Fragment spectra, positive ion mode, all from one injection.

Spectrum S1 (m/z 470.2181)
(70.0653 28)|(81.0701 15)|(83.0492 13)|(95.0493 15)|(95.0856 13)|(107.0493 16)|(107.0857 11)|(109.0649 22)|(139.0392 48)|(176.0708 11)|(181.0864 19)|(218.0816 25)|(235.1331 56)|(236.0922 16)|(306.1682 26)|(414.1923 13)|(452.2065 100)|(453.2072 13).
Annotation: Ion formula probably C26H32NO7+. (p = 0.61). RT = 5.1 min.
Peaks: 452.2065 C26H30NO6+ | 414.1923 C23H28NO6+ | 236.0922 C12H14NO4+ | 235.1331 C14H19O3+ | 218.0816 C12H12NO3+ | 181.0864 C10H13O3+ | 176.0708 C10H10NO2+ | 139.0392 C7H7O3+ | 109.0649 C7H9O+ | 107.0857 C8H11+ | 107.0493 C7H7O+ | 95.0856 C7H11+ | 95.0493 C6H7O+ | 83.0492 C5H7O+ | 81.0701 C6H9+ | 70.0653 C4H8N+

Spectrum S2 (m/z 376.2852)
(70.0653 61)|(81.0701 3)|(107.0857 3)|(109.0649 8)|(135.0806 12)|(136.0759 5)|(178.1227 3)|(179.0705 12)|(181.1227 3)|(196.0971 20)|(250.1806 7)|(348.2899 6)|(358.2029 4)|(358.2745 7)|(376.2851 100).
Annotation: Ion formula probably C23H38NO3+. (p = 0.76). RT = 5.2 min.
Peaks: 376.2851 C23H38NO3+ precursor | 358.2745 C23H36NO2+ | 348.2899 C22H38NO2+ | 250.1806 C15H24NO2+ | 196.0971 C10H14NO3+ | 181.1227 C11H17O2+ | 179.0705 C10H11O3+ | 178.1227 C11H16NO+ | 136.0759 C8H10NO+ | 135.0806 C9H11O+ | 109.0649 C7H9O+ | 107.0857 C8H11+ | 81.0701 C6H9+ | 70.0653 C4H8N+

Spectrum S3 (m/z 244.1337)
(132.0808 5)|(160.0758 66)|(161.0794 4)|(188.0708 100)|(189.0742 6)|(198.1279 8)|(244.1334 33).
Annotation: Likely formula C15H17NO2 ([M+H]+, ion C15H18NO2+). (p = 0.93). RT = 5.2 min.
Peaks: 244.1334 C15H18NO2+ precursor | 198.1279 C14H16N+ | 188.0708 C11H10NO2+ | 160.0758 C10H10NO+ | 132.0808 C9H10N+
Ranked candidates for C15H17NO2 [M+H]+: Cn1c(=O)c2c(c3ccccc31)OC(C)(C)CC2 (0.19) | not listed (0.81)

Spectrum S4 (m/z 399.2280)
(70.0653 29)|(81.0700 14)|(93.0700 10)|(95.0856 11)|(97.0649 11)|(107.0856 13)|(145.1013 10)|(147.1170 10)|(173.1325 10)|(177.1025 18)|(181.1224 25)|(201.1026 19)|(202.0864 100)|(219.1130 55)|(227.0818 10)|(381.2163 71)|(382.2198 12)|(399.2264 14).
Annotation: Likely formula C23H30N2O4 ([M+H]+, ion C23H31N2O4+). (p = 0.76). RT = 5.2 min.
Peaks: 399.2264 C23H31N2O4+ precursor | 381.2163 C23H29N2O3+ | 227.0818 C13H11N2O2+ | 219.1130 C12H15N2O2+ | 202.0864 C12H12NO2+ | 201.1026 C12H13N2O+ | 181.1224 C11H17O2+ | 177.1025 C10H13N2O+ | 173.1325 C13H17+ | 147.1170 C11H15+ | 145.1013 C11H13+ | 107.0856 C8H11+ | 97.0649 C6H9O+ | 95.0856 C7H11+ | 93.0700 C7H9+ | 81.0700 C6H9+ | 70.0653 C4H8N+

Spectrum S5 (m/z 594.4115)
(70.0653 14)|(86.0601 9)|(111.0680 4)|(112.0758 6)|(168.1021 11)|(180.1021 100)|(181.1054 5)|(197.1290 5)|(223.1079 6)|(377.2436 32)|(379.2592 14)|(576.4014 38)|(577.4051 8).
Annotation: Ion formula probably C32H56N3O7+. (p = 0.59). RT = 5.3 min.
Peaks: 576.4014 C32H54N3O6+ | 379.2592 C21H35N2O4+ | 377.2436 C21H33N2O4+ | 223.1079 C11H15N2O3+ | 197.1290 C10H17N2O2+ | 180.1021 C10H14NO2+ | 168.1021 C9H14NO2+ | 112.0758 C6H10NO+ | 86.0601 C4H8NO+ | 70.0653 C4H8N+

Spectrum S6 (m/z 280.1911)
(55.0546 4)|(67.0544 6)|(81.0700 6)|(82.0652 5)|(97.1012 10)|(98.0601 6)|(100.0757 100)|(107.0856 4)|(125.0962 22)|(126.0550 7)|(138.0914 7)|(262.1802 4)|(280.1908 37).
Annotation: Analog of 1-[2-(hydroxymethyl)pyrrolidin-1-yl]-2-methyldec-8-ene-1,3-dione (CC=CCCCCC(=O)C(C)C(=O)N1CCCC1CO); mass difference -2.0157, -H2. Formula C16H25NO3, [M+H]+. The scaffold is a hypothesis. RT = 5.3 min.
Peaks: 280.1908 C16H26NO3+ precursor | 262.1802 C16H24NO2+ | 138.0914 C8H12NO+ | 126.0550 C6H8NO2+ | 125.0962 C8H13O+ | 107.0856 C8H11+ | 100.0757 C5H10NO+ | 98.0601 C5H8NO+ | 97.1012 C7H13+ | 82.0652 C5H8N+ | 81.0700 C6H9+ | 67.0544 C5H7+ | 55.0546 C4H7+

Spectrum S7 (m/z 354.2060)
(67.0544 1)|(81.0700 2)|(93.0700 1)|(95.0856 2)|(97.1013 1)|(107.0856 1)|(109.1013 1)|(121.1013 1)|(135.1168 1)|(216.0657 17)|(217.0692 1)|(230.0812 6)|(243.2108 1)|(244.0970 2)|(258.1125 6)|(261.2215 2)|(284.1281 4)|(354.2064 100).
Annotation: Ion formula C22H28NO3+; adduct and structure open. (p = 0.98). RT = 5.4 min.
Peaks: 354.2064 C22H28NO3+ precursor | 284.1281 C17H18NO3+ | 258.1125 C15H16NO3+ | 244.0970 C14H14NO3+ | 230.0812 C13H12NO3+ | 216.0657 C12H10NO3+ | 135.1168 C10H15+ | 121.1013 C9H13+ | 109.1013 C8H13+ | 107.0856 C8H11+ | 97.1013 C7H13+ | 95.0856 C7H11+ | 93.0700 C7H9+ | 81.0700 C6H9+ | 67.0544 C5H7+

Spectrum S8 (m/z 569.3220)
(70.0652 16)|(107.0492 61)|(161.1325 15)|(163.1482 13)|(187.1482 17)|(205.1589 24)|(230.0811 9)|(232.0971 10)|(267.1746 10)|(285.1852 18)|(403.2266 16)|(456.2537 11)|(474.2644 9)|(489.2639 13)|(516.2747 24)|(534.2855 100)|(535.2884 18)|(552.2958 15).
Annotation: Likely formula C32H41NO7 ([M+NH4]+, ion C32H45N2O7+). (p = 0.99). RT = 5.6 min.
Peaks: 552.2958 C32H42NO7+ | 534.2855 C32H40NO6+ | 516.2747 C32H38NO5+ | 489.2639 C31H37O5+ | 474.2644 C30H36NO4+ | 456.2537 C30H34NO3+ | 403.2266 C27H31O3+ | 285.1852 C19H25O2+ | 267.1746 C19H23O+ | 232.0971 C13H14NO3+ | 230.0811 C13H12NO3+ | 205.1589 C14H21O+ | 187.1482 C14H19+ | 163.1482 C12H19+ | 161.1325 C12H17+ | 107.0492 C7H7O+ | 70.0652 C4H8N+

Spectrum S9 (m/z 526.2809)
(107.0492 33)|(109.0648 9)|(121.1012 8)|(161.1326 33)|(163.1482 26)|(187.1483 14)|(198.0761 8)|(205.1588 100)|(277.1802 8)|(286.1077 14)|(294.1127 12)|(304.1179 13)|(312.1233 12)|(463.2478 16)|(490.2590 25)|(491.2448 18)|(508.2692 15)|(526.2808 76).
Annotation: Ion formula C30H40NO7+; adduct and structure open. (p = 0.94). RT = 5.6 min.
Peaks: 526.2808 C30H40NO7+ precursor | 508.2692 C30H38NO6+ | 491.2448 C30H35O6+ | 490.2590 C30H36NO5+ | 463.2478 C29H35O5+ | 312.1233 C18H18NO4+ | 304.1179 C16H18NO5+ | 294.1127 C18H16NO3+ | 286.1077 C16H16NO4+ | 277.1802 C17H25O3+ | 205.1588 C14H21O+ | 198.0761 C9H12NO4+ | 187.1483 C14H19+ | 163.1482 C12H19+ | 161.1326 C12H17+ | 121.1012 C9H13+ | 109.0648 C7H9O+ | 107.0492 C7H7O+

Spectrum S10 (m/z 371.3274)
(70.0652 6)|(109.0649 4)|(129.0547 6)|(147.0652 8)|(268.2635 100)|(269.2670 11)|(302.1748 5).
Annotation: Ion formula C21H43N2O3+; adduct and structure open. (p = 1.00). RT = 5.8 min.
Peaks: 268.2635 C17H34NO+ | 129.0547 C6H9O3+ | 109.0649 C7H9O+ | 70.0652 C4H8N+

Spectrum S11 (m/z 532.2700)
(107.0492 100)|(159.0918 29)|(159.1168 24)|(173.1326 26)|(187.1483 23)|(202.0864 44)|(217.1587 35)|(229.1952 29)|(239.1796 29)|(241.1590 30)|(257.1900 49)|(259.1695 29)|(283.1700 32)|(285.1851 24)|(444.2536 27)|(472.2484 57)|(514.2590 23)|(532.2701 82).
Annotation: Ion formula C32H38NO6+; adduct and structure open. (p = 0.93). RT = 5.8 min.
Peaks: 532.2701 C32H38NO6+ precursor | 514.2590 C32H36NO5+ | 472.2484 C30H34NO4+ | 444.2536 C29H34NO3+ | 285.1851 C19H25O2+ | 283.1700 C19H23O2+ | 259.1695 C17H23O2+ | 257.1900 C18H25O+ | 241.1590 C17H21O+ | 239.1796 C18H23+ | 229.1952 C17H25+ | 217.1587 C15H21O+ | 202.0864 C12H12NO2+ | 187.1483 C14H19+ | 173.1326 C13H17+ | 159.1168 C12H15+ | 107.0492 C7H7O+

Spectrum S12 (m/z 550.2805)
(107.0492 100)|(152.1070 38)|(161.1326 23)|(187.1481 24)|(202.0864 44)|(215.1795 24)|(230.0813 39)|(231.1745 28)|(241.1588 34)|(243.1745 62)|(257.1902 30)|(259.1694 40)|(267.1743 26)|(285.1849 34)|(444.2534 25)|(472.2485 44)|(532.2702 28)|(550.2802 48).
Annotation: Ion formula C32H40NO7+; adduct and structure open. Another ion of the same compound would help confirm this. (p = 0.91). RT = 5.8 min.
Peaks: 550.2802 C32H40NO7+ precursor | 532.2702 C32H38NO6+ | 472.2485 C30H34NO4+ | 444.2534 C29H34NO3+ | 285.1849 C19H25O2+ | 267.1743 C19H23O+ | 259.1694 C17H23O2+ | 257.1902 C18H25O+ | 243.1745 C17H23O+ | 241.1588 C17H21O+ | 231.1745 C16H23O+ | 230.0813 C13H12NO3+ | 215.1795 C16H23+ | 202.0864 C12H12NO2+ | 187.1481 C14H19+ | 161.1326 C12H17+ | 152.1070 C9H14NO+ | 107.0492 C7H7O+

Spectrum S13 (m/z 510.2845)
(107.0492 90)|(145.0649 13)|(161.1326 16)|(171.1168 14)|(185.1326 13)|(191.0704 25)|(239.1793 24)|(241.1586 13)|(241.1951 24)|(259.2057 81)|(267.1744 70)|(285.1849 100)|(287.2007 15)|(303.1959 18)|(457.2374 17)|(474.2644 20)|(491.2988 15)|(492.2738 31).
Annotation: Likely formula C30H39NO6 ([M+H]+, ion C30H40NO6+). (p = 0.95). RT = 6.0 min.
Peaks: 492.2738 C30H38NO5+ | 474.2644 C30H36NO4+ | 457.2374 C30H33O4+ | 303.1959 C19H27O3+ | 287.2007 C19H27O2+ | 285.1849 C19H25O2+ | 267.1744 C19H23O+ | 259.2057 C18H27O+ | 241.1951 C18H25+ | 241.1586 C17H21O+ | 239.1793 C18H23+ | 191.0704 C11H11O3+ | 185.1326 C14H17+ | 171.1168 C13H15+ | 161.1326 C12H17+ | 145.0649 C10H9O+ | 107.0492 C7H7O+

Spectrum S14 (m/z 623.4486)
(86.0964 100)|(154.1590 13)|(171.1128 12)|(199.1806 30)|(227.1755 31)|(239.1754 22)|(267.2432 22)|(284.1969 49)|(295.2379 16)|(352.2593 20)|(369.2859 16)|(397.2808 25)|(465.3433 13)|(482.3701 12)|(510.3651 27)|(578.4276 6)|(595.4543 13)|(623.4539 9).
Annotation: Likely formula C32H58N6O6 ([M+H]+, ion C32H59N6O6+). (p = 0.99). RT = 6.1 min.
Peaks: 623.4539 C32H59N6O6+ precursor | 595.4543 C31H59N6O5+ | 578.4276 C31H56N5O5+ | 510.3651 C26H48N5O5+ | 482.3701 C25H48N5O4+ | 465.3433 C25H45N4O4+ | 397.2808 C20H37N4O4+ | 369.2859 C19H37N4O3+ | 352.2593 C19H34N3O3+ | 295.2379 C17H31N2O2+ | 284.1969 C14H26N3O3+ | 267.2432 C16H31N2O+ | 239.1754 C13H23N2O2+ | 227.1755 C12H23N2O2+ | 199.1806 C11H23N2O+ | 171.1128 C8H15N2O2+ | 154.1590 C10H20N+ | 86.0964 C5H12N+

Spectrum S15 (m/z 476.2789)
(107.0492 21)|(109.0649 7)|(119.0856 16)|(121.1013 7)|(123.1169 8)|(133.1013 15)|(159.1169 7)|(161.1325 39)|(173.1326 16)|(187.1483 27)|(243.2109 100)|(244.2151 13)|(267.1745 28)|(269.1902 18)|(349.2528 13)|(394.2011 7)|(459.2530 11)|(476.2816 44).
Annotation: Ion formula C30H38NO4+; adduct and structure open. (p = 0.98). RT = 6.1 min.
Peaks: 476.2816 C30H38NO4+ precursor | 459.2530 C30H35O4+ | 394.2011 C24H28NO4+ | 349.2528 C25H33O+ | 269.1902 C19H25O+ | 267.1745 C19H23O+ | 243.2109 C18H27+ | 187.1483 C14H19+ | 173.1326 C13H17+ | 161.1325 C12H17+ | 159.1169 C12H15+ | 133.1013 C10H13+ | 123.1169 C9H15+ | 121.1013 C9H13+ | 119.0856 C9H11+ | 109.0649 C7H9O+ | 107.0492 C7H7O+

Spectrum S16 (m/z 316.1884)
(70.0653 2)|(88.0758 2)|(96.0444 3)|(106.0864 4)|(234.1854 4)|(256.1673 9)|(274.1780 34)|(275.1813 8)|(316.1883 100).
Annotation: Likely formula C17H27NO3 ([M+Na]+, ion C17H27NNaO3+). (p = 0.95). RT = 6.1 min.
Peaks: 316.1883 C17H27NNaO3+ precursor | 274.1780 C15H25NNaO2+ | 256.1673 C15H23NNaO+ | 234.1854 C15H24NO+ | 106.0864 C4H12NO2+ | 96.0444 C5H6NO+ | 88.0758 C4H10NO+ | 70.0653 C4H8N+

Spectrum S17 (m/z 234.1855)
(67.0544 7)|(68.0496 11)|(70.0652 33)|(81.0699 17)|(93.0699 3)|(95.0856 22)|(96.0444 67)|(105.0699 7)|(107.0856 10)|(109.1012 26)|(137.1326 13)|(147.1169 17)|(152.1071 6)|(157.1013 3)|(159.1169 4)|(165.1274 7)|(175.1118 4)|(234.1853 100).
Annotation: Ion formula C15H24NO+; adduct and structure open. (p = 1.00). RT = 6.1 min.
Peaks: 234.1853 C15H24NO+ precursor | 175.1118 C12H15O+ | 165.1274 C11H17O+ | 159.1169 C12H15+ | 157.1013 C12H13+ | 152.1071 C9H14NO+ | 147.1169 C11H15+ | 137.1326 C10H17+ | 109.1012 C8H13+ | 107.0856 C8H11+ | 105.0699 C8H9+ | 96.0444 C5H6NO+ | 95.0856 C7H11+ | 93.0699 C7H9+ | 81.0699 C6H9+ | 70.0652 C4H8N+ | 68.0496 C4H6N+ | 67.0544 C5H7+

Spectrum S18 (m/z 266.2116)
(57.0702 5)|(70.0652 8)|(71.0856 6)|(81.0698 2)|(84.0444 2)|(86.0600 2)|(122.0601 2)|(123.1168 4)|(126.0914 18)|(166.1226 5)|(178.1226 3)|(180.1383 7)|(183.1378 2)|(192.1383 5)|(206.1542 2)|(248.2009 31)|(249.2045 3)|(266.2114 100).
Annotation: Ion formula C16H28NO2+; adduct and structure open. (p = 1.00). RT = 6.1 min.
Peaks: 266.2114 C16H28NO2+ precursor | 248.2009 C16H26NO+ | 206.1542 C13H20NO+ | 192.1383 C12H18NO+ | 183.1378 C11H19O2+ | 180.1383 C11H18NO+ | 178.1226 C11H16NO+ | 166.1226 C10H16NO+ | 126.0914 C7H12NO+ | 123.1168 C9H15+ | 122.0601 C7H8NO+ | 86.0600 C4H8NO+ | 84.0444 C4H6NO+ | 81.0698 C6H9+ | 71.0856 C5H11+ | 70.0652 C4H8N+ | 57.0702 C4H9+

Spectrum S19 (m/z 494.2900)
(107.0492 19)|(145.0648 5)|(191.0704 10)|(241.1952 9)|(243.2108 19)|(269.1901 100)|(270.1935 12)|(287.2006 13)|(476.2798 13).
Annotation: Ion formula C30H40NO5+; adduct and structure open. (p = 1.00). RT = 6.2 min.
Peaks: 476.2798 C30H38NO4+ | 287.2006 C19H27O2+ | 269.1901 C19H25O+ | 243.2108 C18H27+ | 241.1952 C18H25+ | 191.0704 C11H11O3+ | 145.0648 C10H9O+ | 107.0492 C7H7O+

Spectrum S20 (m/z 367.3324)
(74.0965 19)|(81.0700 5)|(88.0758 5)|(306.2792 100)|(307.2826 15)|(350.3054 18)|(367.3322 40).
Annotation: Likely formula C22H42N2O2 ([M+H]+, ion C22H43N2O2+). Class: Carboximidic acids and derivatives. (p = 0.95). RT = 6.2 min.
Peaks: 367.3322 C22H43N2O2+ precursor | 350.3054 C22H40NO2+ | 306.2792 C20H36NO+ | 88.0758 C4H10NO+ | 81.0700 C6H9+ | 74.0965 C4H12N+
Ranked candidates for C22H42N2O2 [M+H]+: N-[2-(2-hydroxyethylamino)ethyl]octadeca-9,12-dienamide, CCCCCC=CCC=CCCCCCCCC(=O)NCCNCCO (0.50) | not listed (0.50)

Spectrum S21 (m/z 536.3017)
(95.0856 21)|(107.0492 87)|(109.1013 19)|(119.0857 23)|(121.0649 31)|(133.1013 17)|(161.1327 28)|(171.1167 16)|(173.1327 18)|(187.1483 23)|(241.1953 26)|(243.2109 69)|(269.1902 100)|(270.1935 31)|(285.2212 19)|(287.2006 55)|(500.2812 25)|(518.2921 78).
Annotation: Level 4: C32H42NO6+. RT = 6.2 min.
Peaks: 518.2921 C32H40NO5+ | 500.2812 C32H38NO4+ | 287.2006 C19H27O2+ | 285.2212 C20H29O+ | 269.1902 C19H25O+ | 243.2109 C18H27+ | 241.1953 C18H25+ | 187.1483 C14H19+ | 173.1327 C13H17+ | 171.1167 C13H15+ | 161.1327 C12H17+ | 133.1013 C10H13+ | 121.0649 C8H9O+ | 119.0857 C9H11+ | 109.1013 C8H13+ | 107.0492 C7H7O+ | 95.0856 C7H11+

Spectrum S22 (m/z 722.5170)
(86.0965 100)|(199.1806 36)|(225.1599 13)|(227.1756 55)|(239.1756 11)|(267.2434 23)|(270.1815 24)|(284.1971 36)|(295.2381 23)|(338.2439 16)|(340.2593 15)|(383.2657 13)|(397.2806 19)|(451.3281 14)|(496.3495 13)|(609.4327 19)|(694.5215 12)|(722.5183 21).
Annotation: Likely formula C37H67N7O7 ([M+H]+, ion C37H68N7O7+). (p = 0.97). RT = 6.2 min.
Peaks: 722.5183 C37H68N7O7+ precursor | 694.5215 C36H68N7O6+ | 609.4327 C31H57N6O6+ | 496.3495 C25H46N5O5+ | 451.3281 C24H43N4O4+ | 397.2806 C20H37N4O4+ | 383.2657 C19H35N4O4+ | 340.2593 C18H34N3O3+ | 338.2439 C18H32N3O3+ | 295.2381 C17H31N2O2+ | 284.1971 C14H26N3O3+ | 270.1815 C13H24N3O3+ | 267.2434 C16H31N2O+ | 239.1756 C13H23N2O2+ | 227.1756 C12H23N2O2+ | 225.1599 C12H21N2O2+ | 199.1806 C11H23N2O+ | 86.0965 C5H12N+

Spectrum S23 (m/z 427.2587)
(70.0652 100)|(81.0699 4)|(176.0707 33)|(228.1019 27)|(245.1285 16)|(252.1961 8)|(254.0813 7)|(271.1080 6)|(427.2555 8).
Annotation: Likely formula C25H34N2O4 ([M+H]+, ion C25H35N2O4+). (p = 0.78). RT = 6.2 min.
Peaks: 427.2555 C25H35N2O4+ precursor | 271.1080 C15H15N2O3+ | 254.0813 C15H12NO3+ | 252.1961 C15H26NO2+ | 245.1285 C14H17N2O2+ | 228.1019 C14H14NO2+ | 176.0707 C10H10NO2+ | 81.0699 C6H9+ | 70.0652 C4H8N+

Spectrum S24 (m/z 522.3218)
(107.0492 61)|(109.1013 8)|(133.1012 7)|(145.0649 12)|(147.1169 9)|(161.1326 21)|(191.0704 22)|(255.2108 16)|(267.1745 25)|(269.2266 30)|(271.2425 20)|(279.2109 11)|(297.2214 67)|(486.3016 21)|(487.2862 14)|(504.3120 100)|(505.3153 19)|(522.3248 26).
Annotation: Ion formula C32H44NO5+; adduct and structure open. (p = 0.99). RT = 6.3 min.
Peaks: 522.3248 C32H44NO5+ precursor | 504.3120 C32H42NO4+ | 487.2862 C32H39O4+ | 486.3016 C32H40NO3+ | 297.2214 C21H29O+ | 279.2109 C21H27+ | 271.2425 C20H31+ | 269.2266 C20H29+ | 267.1745 C19H23O+ | 255.2108 C19H27+ | 191.0704 C11H11O3+ | 161.1326 C12H17+ | 147.1169 C11H15+ | 145.0649 C10H9O+ | 133.1012 C10H13+ | 109.1013 C8H13+ | 107.0492 C7H7O+

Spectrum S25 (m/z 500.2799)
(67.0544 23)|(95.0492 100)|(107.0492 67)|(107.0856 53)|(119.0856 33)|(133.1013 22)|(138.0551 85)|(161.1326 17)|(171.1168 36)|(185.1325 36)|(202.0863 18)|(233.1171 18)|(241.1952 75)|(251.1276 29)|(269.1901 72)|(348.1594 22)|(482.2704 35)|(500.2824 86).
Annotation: Ion formula C32H38NO4+; adduct and structure open. (p = 0.95). RT = 6.3 min.
Peaks: 500.2824 C32H38NO4+ precursor | 482.2704 C32H36NO3+ | 348.1594 C22H22NO3+ | 269.1901 C19H25O+ | 251.1276 C14H19O4+ | 241.1952 C18H25+ | 233.1171 C14H17O3+ | 202.0863 C12H12NO2+ | 185.1325 C14H17+ | 171.1168 C13H15+ | 161.1326 C12H17+ | 138.0551 C7H8NO2+ | 133.1013 C10H13+ | 119.0856 C9H11+ | 107.0856 C8H11+ | 107.0492 C7H7O+ | 95.0492 C6H7O+ | 67.0544 C5H7+

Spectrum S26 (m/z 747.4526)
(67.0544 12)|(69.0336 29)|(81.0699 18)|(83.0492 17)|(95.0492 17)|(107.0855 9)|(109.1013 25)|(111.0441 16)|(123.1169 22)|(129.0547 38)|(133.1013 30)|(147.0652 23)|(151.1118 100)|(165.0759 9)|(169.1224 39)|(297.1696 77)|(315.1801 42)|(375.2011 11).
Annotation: Ion formula C38H67O14+; adduct and structure open. (p = 0.98). RT = 6.4 min.
Peaks: 375.2011 C18H31O8+ | 315.1801 C16H27O6+ | 297.1696 C16H25O5+ | 169.1224 C10H17O2+ | 165.0759 C6H13O5+ | 151.1118 C10H15O+ | 147.0652 C6H11O4+ | 133.1013 C10H13+ | 129.0547 C6H9O3+ | 123.1169 C9H15+ | 111.0441 C6H7O2+ | 109.1013 C8H13+ | 107.0855 C8H11+ | 95.0492 C6H7O+ | 83.0492 C5H7O+ | 81.0699 C6H9+ | 69.0336 C4H5O+ | 67.0544 C5H7+

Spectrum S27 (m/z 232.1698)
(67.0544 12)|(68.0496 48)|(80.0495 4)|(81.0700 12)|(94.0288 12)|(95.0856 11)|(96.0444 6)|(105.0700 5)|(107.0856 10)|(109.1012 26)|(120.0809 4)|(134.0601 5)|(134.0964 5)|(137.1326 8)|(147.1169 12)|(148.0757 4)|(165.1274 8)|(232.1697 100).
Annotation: Ion formula C15H22NO+; adduct and structure open. (p = 0.99). RT = 6.4 min.
Peaks: 232.1697 C15H22NO+ precursor | 165.1274 C11H17O+ | 148.0757 C9H10NO+ | 147.1169 C11H15+ | 137.1326 C10H17+ | 134.0964 C9H12N+ | 134.0601 C8H8NO+ | 120.0809 C8H10N+ | 109.1012 C8H13+ | 107.0856 C8H11+ | 105.0700 C8H9+ | 96.0444 C5H6NO+ | 95.0856 C7H11+ | 94.0288 C5H4NO+ | 81.0700 C6H9+ | 80.0495 C5H6N+ | 68.0496 C4H6N+ | 67.0544 C5H7+

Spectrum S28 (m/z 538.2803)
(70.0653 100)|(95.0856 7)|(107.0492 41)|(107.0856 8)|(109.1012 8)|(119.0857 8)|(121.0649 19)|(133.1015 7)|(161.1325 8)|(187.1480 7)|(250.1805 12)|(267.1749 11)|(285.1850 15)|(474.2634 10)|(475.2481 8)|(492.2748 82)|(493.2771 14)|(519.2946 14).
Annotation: Formula C31H39NO7 ([M+H]+), rings plus double bonds: 13. No structure assigned. RT = 6.4 min.
Peaks: 492.2748 C30H38NO5+ | 475.2481 C30H35O5+ | 474.2634 C30H36NO4+ | 285.1850 C19H25O2+ | 267.1749 C19H23O+ | 250.1805 C15H24NO2+ | 187.1480 C14H19+ | 161.1325 C12H17+ | 133.1015 C10H13+ | 121.0649 C8H9O+ | 119.0857 C9H11+ | 109.1012 C8H13+ | 107.0856 C8H11+ | 107.0492 C7H7O+ | 95.0856 C7H11+ | 70.0653 C4H8N+

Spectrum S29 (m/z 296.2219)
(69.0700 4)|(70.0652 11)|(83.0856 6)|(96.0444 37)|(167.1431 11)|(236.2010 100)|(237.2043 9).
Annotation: Likely formula C17H29NO3 ([M+H]+, ion C17H30NO3+). (p = 0.97). RT = 6.5 min.
Peaks: 236.2010 C15H26NO+ | 167.1431 C11H19O+ | 96.0444 C5H6NO+ | 83.0856 C6H11+ | 70.0652 C4H8N+ | 69.0700 C5H9+

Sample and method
Study organism: Alternaria
MS platform: Q Exactive
Study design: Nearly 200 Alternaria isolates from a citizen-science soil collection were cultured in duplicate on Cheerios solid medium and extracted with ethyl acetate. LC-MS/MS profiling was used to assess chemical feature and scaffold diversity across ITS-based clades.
Time: 3 weeks
Material: fungal culture extract
Extract: ethyl acetate
Method: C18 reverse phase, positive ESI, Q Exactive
Data set: Chemical and Genetic Fungal Diversity
Accession: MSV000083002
